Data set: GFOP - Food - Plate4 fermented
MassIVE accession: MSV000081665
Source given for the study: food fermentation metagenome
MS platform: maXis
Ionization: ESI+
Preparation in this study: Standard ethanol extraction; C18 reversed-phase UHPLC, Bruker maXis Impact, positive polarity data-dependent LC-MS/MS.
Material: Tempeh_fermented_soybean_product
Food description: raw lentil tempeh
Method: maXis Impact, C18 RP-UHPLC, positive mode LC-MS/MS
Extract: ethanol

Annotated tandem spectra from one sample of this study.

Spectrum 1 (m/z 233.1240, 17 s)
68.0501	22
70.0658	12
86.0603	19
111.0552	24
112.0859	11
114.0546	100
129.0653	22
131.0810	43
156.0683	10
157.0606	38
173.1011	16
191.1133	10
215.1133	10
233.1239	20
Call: Ion C8H17N4O4+, likely [M+H]+ of C8H16N4O4; structure open. Likely class: Carboxylic acids and derivatives. Estimated probability 0.98.
Candidates for C8H16N4O4 [M+H]+, with the chance of each: CC(=O)NC(CC(O)CN=C(N)N)C(=O)O (36%); not listed (64%)

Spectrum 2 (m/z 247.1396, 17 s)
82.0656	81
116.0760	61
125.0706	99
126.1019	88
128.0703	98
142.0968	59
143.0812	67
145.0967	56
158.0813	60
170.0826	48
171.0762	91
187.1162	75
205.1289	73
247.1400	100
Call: Ion C9H19N4O4+, likely [M+H]+ of C9H18N4O4; structure open. Likely class: Carboxylic acids and derivatives. Estimated probability 0.98.

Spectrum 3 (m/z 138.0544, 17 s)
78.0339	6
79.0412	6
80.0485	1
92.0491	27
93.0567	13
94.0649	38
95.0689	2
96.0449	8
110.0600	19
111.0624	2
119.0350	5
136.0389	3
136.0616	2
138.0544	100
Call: The ion is C7H8NO2+. Likely class: Pyridines and derivatives. Estimated probability 1.00.

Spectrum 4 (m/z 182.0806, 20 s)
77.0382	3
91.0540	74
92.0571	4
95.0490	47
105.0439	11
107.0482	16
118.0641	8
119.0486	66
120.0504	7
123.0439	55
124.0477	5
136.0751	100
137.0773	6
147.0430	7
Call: Putatively Tyrosine (C9H11NO3, [M+H]+): NC(Cc1ccc(O)cc1)C(=O)O. Belongs to Organic acids and derivatives / Carboxylic acids and derivatives.

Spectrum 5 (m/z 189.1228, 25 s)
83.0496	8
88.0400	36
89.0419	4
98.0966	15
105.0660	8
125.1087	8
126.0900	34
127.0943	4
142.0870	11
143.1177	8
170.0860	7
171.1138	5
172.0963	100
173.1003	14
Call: Ion C8H17N2O3+, likely [M+H]+ of C8H16N2O3; structure open. Likely class: Carboxylic acids and derivatives. Estimated probability 0.97.

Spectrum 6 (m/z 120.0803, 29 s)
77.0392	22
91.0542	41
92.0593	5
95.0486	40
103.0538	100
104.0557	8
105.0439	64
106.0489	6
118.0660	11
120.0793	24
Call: The ion is C8H10N+. Estimated probability 1.00.

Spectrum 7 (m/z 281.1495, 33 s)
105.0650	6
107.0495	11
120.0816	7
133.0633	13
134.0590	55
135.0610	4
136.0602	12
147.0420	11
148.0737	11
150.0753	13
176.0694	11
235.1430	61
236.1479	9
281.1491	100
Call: Best ion formula, uncertain: C14H21N2O4+. Likely class: Carboxylic acids and derivatives. Estimated probability 0.90.
Candidates for C14H20N2O4 [M+H]+, with the chance of each: CCC(C)C(N=Cc1c(CO)cnc(C)c1O)C(=O)O (17%); Val-Tyr, CC(C)C(N)C(=O)NC(Cc1ccc(O)cc1)C(=O)O (3%); not listed (80%)

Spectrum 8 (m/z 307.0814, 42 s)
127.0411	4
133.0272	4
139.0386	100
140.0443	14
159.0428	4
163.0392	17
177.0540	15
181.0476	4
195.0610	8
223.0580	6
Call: Putatively Epigallocatechin (C15H14O7, [M+H]+): Oc1cc(O)c2c(c1)OC(c1cc(O)c(O)c(O)c1)C(O)C2. Class: Phenylpropanoids and polyketides / Flavonoids.
